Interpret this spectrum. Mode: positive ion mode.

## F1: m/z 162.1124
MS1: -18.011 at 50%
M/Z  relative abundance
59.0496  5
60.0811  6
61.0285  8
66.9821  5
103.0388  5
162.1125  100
Ion formula C7H16NO3+; adduct and structure open. Confidence 1.00. Elutes at 533 s. Collision energy 40.
Annotated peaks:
162.1125 = C7H16NO3+ precursor
103.0388 = C4H7O3+ (loss of C3H9N)
61.0285 = C2H5O2+
60.0811 = C3H10N+
59.0496 = C3H7O+

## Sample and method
Source: Homo sapiens
MS platform: Thermo Q Exactive Plus Orbitrap
This injection: clinical group: glioblastoma; material: peripheral blood myeloid cells; treatment: PBMC; chromatography: HILIC; Water''s Xbridge amide (100 x 3mm, 3.5 um)
Project: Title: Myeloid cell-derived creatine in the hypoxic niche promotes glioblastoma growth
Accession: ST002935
